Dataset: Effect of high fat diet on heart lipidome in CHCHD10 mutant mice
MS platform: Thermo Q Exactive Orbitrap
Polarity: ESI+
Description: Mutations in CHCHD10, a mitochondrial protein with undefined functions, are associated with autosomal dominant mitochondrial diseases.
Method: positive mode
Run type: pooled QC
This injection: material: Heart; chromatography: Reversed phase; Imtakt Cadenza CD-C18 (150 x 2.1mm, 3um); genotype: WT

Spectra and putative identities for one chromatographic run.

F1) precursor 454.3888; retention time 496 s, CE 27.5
m/z 85.028 100 (C4H5O2+); 454.388 65 (C27H52NO4+ precursor); 395.313 12; 60.081 12 (C3H10N+); 311.294 8 (C20H39O2+); 293.283 5 (C20H37O+); 144.101 3; 97.101 2
Call: Level 3: CAR 20:1 | C27H51NO4 | [M+H]+.

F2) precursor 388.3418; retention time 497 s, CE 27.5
m/z 147.065 100 (C6H11O4+); 129.054 90 (C6H9O3+); 111.044 21 (C6H7O2+); 71.086 21 (C5H11+); 101.060 15 (C5H9O2+); 57.070 13 (C4H9+); 113.132 3; 89.059 3; 133.085 3; 241.179 2
Call: Ion formula C22H46NO4+; adduct and structure open. Class: Fatty Acyls.

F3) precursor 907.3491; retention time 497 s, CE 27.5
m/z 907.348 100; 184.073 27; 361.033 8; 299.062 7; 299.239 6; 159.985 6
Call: Unknown.

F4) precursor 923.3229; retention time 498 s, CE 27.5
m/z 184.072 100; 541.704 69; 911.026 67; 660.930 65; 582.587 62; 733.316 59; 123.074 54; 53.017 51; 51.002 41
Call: No confident match or formula.

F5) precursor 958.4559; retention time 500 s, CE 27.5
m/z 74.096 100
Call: No confident match or formula.

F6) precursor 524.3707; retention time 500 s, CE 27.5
m/z 184.073 100; 104.107 76 (C5H14NO+); 524.370 12 (C26H55NO7P+ precursor); 506.359 8 (C26H53NO6P+); 86.096 7 (C5H12N+); 341.305 3; 258.110 2; 60.081 2
Call: Fragments are those of a lysophosphatidylcholine. Mass fits LPC 18:0, C26H54NO7P, as [M+H]+. Branching and the place of the chain on the backbone are not determined.

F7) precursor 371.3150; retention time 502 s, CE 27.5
m/z 129.054 100 (C6H9O3+); 147.065 86 (C6H11O4+); 111.044 35 (C6H7O2+); 101.060 27 (C5H9O2+); 71.086 25 (C5H11+); 57.070 16 (C4H9+ (piece *CCCC)); 83.049 2; 55.054 2 (C4H7+)
Call: C22H42O4, seen as [M+H]+. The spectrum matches Di(2-ethylhexyl) adipate, CCCCC(CC)COC(=O)CCCCC(=O)OCC(CC)CCCC (MSI level 2).

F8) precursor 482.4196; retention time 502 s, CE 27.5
m/z 341.304 100 (C21H41O3+); 85.028 50 (C4H5O2+); 482.419 38 (C29H56NO4+ precursor); 62.060 16 (C2H8NO+); 60.081 8 (C3H10N+); 310.310 8 (C20H40NO+); 155.010 6; 342.308 4; 71.086 4 (C5H11+); 85.101 3
Call: Ion formula C29H56NO4+; adduct and structure open.

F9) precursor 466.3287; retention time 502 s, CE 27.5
m/z 294.315 100 (C20H40N+); 312.325 46 (C20H42NO+); 448.317 18 (C23H47NO5P+); 466.328 16 (C23H49NO6P+ precursor); 155.010 7 (C3H8O5P+); 392.292 7 (C20H43NO4P+)
Call: Likely formula C23H48NO6P ([M+H]+, ion C23H49NO6P+). Class: Glycerophospholipids.

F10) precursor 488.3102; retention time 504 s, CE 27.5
m/z 445.268 100 (C21H43NaO6P+); 176.992 32 (C3H7NaO5P+); 427.258 8 (C21H41NaO5P+); 145.998 6 (C2H6NNaO3P+); 195.003 5 (C3H9NaO6P+); 488.309 4 (C23H48NNaO6P+ precursor); 120.966 4; 365.301 3; 102.127 3
Call: Ion formula C23H48NNaO6P+; adduct and structure open. Class: Glycerophospholipids.

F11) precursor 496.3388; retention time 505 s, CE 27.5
m/z 184.073 100; 104.107 75 (C5H14NO+); 89.060 16; 496.334 13 (C24H51NO7P+ precursor); 355.320 10 (C22H43O3+); 133.086 8; 283.262 8; 86.096 7 (C5H12N+); 58.065 4 (C3H8N+); 478.329 4
Call: Ion formula C24H51NO7P+; adduct and structure open.

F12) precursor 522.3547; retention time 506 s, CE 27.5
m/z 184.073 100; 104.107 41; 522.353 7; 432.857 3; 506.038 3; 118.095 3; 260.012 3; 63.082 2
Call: Unassigned.

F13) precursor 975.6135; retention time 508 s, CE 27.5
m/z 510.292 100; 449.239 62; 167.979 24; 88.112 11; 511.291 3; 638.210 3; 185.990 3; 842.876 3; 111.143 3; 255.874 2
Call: Unassigned.

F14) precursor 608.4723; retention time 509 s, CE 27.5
m/z 309.278 100 (C20H37O2+); 89.060 10; 133.086 7; 510.292 7; 449.240 6; 167.980 3
Call: Likely formula C32H62O9 ([M+NH4]+, ion C32H66NO9+).
Ranked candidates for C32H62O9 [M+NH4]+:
- CCCCCCCCC=CCCCCCCCC(=O)OCCOCCOCCOCCOCCOCCOCCO (in silico) (21%)
- other (79%)

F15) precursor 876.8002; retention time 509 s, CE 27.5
m/z 184.073 100; 577.518 72 (C37H69O4+); 603.533 33 (C39H71O4+); 95.085 28 (C7H11+); 81.070 25 (C6H9+); 83.085 21 (C6H11+); 57.070 13 (C4H9+); 109.101 10 (C8H13+); 265.252 8 (C18H33O+); 97.101 8 (C7H13+)
Call: [M+NH4]+ of TG 52:2, C55H102O6 (rule-based lipid annotation).

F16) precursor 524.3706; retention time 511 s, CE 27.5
m/z 184.073 100; 104.107 78 (C5H14NO+); 524.370 13 (C26H55NO7P+ precursor); 506.360 9 (C26H53NO6P+); 86.096 7 (C5H12N+); 341.305 3; 60.081 2
Call: Lipid: LPC 18:0 (C26H54NO7P, [M+H]+).

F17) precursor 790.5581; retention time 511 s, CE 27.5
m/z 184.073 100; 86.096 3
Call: Likely formula C42H80NO10P ([M+H]+, ion C42H81NO10P+).

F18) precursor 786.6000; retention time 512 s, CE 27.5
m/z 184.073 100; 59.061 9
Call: PC 36:2, C44H84NO8P, [M+H]+; phosphatidylcholine by its class-specific fragments.

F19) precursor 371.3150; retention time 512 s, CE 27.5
m/z 129.054 100 (C6H9O3+); 147.065 86 (C6H11O4+); 111.044 36 (C6H7O2+); 101.060 29 (C5H9O2+); 71.086 25 (C5H11+); 57.070 16 (C4H9+ (piece *CCCC)); 83.049 2; 55.055 2 (C4H7+)
Call: Neutral formula C22H42O4 ([M+H]+); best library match Di(2-ethylhexyl) adipate, SMILES CCCCC(CC)COC(=O)CCCCC(=O)OCC(CC)CCCC.

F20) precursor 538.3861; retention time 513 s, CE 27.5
m/z 184.073 100; 104.107 70 (C5H14NO+); 283.263 11 (C18H35O2+); 538.385 10 (C27H57NO7P+ precursor); 520.375 8 (C27H55NO6P+); 86.096 7 (C5H12N+); 301.057 6; 299.061 2
Call: lysophosphatidylcholine; LPC 19:0; C27H56NO7P; [M+H]+.

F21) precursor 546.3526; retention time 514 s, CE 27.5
m/z 487.279 100 (C23H45NaO7P+); 104.107 94 (C5H14NO+); 146.982 18 (C2H5NaO4P+); 86.096 14 (C5H12N+); 341.304 9 (C21H41O3+); 546.354 8 (C26H54NNaO7P+ precursor)
Call: [M+Na]+ of LPC 18:0, C26H54NO7P; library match, given at the level the spectrum supports. The spectrum gives chain length, not branching or attachment site.

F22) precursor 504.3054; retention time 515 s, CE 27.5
m/z 461.263 100 (C21H43NaO7P+); 309.279 19; 310.282 18; 341.305 16 (C21H41O3+); 443.253 15 (C21H41NaO6P+); 120.966 11; 195.003 6 (C3H9NaO6P+); 313.274 6; 213.112 3; 102.128 3
Call: C23H48NO7P, [M+Na]+: LPE 18:0 or an isomer (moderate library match).

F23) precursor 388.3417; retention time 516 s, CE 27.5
m/z 147.065 100 (C6H11O4+); 129.054 88 (C6H9O3+); 111.044 21 (C6H7O2+); 71.086 20 (C5H11+); 101.060 15 (C5H9O2+); 57.070 12 (C4H9+); 89.060 3; 241.179 3
Call: Ion formula C22H46NO4+; adduct and structure open. Class: Fatty Acyls.

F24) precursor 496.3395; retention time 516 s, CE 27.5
m/z 355.320 100 (C22H43O3+); 184.073 74; 104.107 51 (C5H14NO+); 62.060 18 (C2H8NO+); 89.059 14; 496.336 10 (C24H51NO7P+ precursor); 133.085 9; 155.010 7 (C3H8O5P+); 324.325 7 (C21H42NO+); 478.329 6 (C24H49NO6P+)
Call: Ion formula C24H51NO7P+; adduct and structure open.

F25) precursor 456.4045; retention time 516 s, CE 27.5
m/z 85.028 100 (C4H5O2+); 456.404 68 (C27H54NO4+ precursor); 60.081 13 (C3H10N+); 397.331 9 (C24H45O4+); 144.102 3; 295.299 2
Call: CAR 20:0, C27H53NO4, [M+H]+; acylcarnitine by its class-specific fragments. The spectrum gives chain length, not branching or attachment site.

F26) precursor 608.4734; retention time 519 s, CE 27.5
m/z 309.278 100 (C20H37O2+); 89.060 9; 133.086 9; 510.297 8; 449.239 5; 167.980 2
Call: Likely formula C32H62O9 ([M+NH4]+, ion C32H66NO9+).
Ranked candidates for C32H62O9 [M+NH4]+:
- CCCCCCCCC=CCCCCCCCC(=O)OCCOCCOCCOCCOCCOCCOCCO (in silico) (21%)
- other (79%)

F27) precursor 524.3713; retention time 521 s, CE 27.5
m/z 184.073 100; 104.107 77 (C5H14NO+); 524.370 13 (C26H55NO7P+ precursor); 506.360 8 (C26H53NO6P+); 86.096 7 (C5H12N+); 341.304 3; 60.081 2
Call: Level 3: LPC 18:0 | C26H54NO7P | [M+H]+.

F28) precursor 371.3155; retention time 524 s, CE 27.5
m/z 129.054 100 (C6H9O3+); 147.065 95 (C6H11O4+); 111.044 37 (C6H7O2+); 101.060 28 (C5H9O2+); 71.086 26 (C5H11+); 57.070 16 (C4H9+ (piece *CCCC)); 83.049 3; 55.054 2 (C4H7+)
Call: C22H42O4, seen as [M+H]+. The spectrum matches Di(2-ethylhexyl) adipate, CCCCC(CC)COC(=O)CCCCC(=O)OCC(CC)CCCC (MSI level 2).

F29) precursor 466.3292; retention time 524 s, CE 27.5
m/z 294.315 100 (C20H40N+); 312.325 44 (C20H42NO+); 448.318 20 (C23H47NO5P+); 466.328 16 (C23H49NO6P+ precursor); 392.291 7 (C20H43NO4P+); 155.010 6 (C3H8O5P+); 142.026 3; 84.081 2
Call: Likely formula C23H48NO6P ([M+H]+, ion C23H49NO6P+). Class: Glycerophospholipids.

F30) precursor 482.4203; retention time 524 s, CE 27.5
m/z 85.028 100 (C4H5O2+); 482.419 73 (C29H56NO4+ precursor); 341.304 47 (C21H41O3+); 60.081 15 (C3H10N+); 62.060 9 (C2H8NO+); 89.059 5; 57.070 5 (C4H9+); 144.102 4 (C7H14NO2+); 310.310 4 (C20H40NO+); 71.086 4 (C5H11+)
Call: Level 3: CAR 22:1 | C29H55NO4 | [M+H]+.

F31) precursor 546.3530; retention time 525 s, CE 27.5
m/z 104.107 100 (C5H14NO+); 487.279 100 (C23H45NaO7P+); 146.982 20 (C2H5NaO4P+); 86.096 14 (C5H12N+); 341.305 10 (C21H41O3+); 546.352 9 (C26H54NNaO7P+ precursor)
Call: [M+Na]+ of LPC 18:0, C26H54NO7P; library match, given at the level the spectrum supports.

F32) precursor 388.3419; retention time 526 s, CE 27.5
m/z 147.065 100 (C6H11O4+); 129.054 90 (C6H9O3+); 111.044 22 (C6H7O2+); 71.086 21 (C5H11+); 101.059 16 (C5H9O2+); 57.070 15 (C4H9+); 311.277 4; 89.060 3; 241.180 3; 149.075 2
Call: Ion formula C22H46NO4+; adduct and structure open. Class: Fatty Acyls.

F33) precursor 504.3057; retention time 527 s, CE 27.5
m/z 461.263 100 (C21H43NaO7P+); 443.252 18 (C21H41NaO6P+); 341.305 16 (C21H41O3+); 120.966 5; 64.978 3; 80.948 3; 504.304 3 (C23H48NNaO7P+ precursor); 195.003 3 (C3H9NaO6P+); 309.278 2; 90.976 2
Call: [M+Na]+ of LPE 18:0, C23H48NO7P; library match, given at the level the spectrum supports.

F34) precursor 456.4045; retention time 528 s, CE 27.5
m/z 85.028 100 (C4H5O2+); 456.404 64 (C27H54NO4+ precursor); 60.081 14 (C3H10N+); 397.329 8; 144.102 3
Call: acylcarnitine; CAR 20:0; C27H53NO4; [M+H]+.

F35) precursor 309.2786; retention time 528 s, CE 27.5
m/z 309.277 100 (C20H37O2+ precursor); 59.049 18 (C3H7O+); 69.070 8 (C5H9+); 83.086 8 (C6H11+); 117.091 6 (C6H13O2+); 87.886 4; 267.053 4; 80.952 4; 140.131 3; 71.085 3 (C5H11+)
Call: Ion formula C20H37O2+; adduct and structure open.

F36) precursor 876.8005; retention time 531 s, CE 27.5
m/z 577.518 100 (C37H69O4+); 603.532 58 (C39H71O4+); 184.073 43; 95.085 26 (C7H11+); 265.253 19 (C18H33O+); 81.070 19 (C6H9+); 109.101 17 (C8H13+); 97.101 17 (C7H13+); 57.070 10 (C4H9+); 83.085 9 (C6H11+)
Call: [M+NH4]+ of TG 52:2, C55H102O6 (rule-based lipid annotation).

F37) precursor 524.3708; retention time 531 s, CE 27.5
m/z 184.073 100; 104.107 81 (C5H14NO+); 524.368 18 (C26H55NO7P+ precursor); 506.360 9 (C26H53NO6P+); 86.096 7 (C5H12N+); 341.304 3; 258.110 2; 60.081 2
Call: [M+H]+ of LPC 18:0, C26H54NO7P (rule-based lipid annotation).

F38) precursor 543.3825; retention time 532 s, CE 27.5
m/z 149.074 100 (C5H13N2OS+); 336.289 87 (C21H38NO2+); 525.372 59 (C29H53N2O4S+); 413.319 48 (C23H45N2O2S+); 294.278 18 (C19H36NO+); 261.127 17; 132.047 17 (C5H10NOS+); 265.252 11 (C18H33O+); 131.064 10 (C5H11N2S+); 114.037 9 (C5H8NS+)
Call: Likely formula C29H54N2O5S ([M+H]+, ion C29H55N2O5S+).
Ranked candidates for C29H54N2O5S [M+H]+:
- CCCCCCCCC=CCCCCCCCC(=O)SCCNC(=O)CCNC(=O)C(O)C(C)(C)CO (in silico) (17%)
- other (83%)
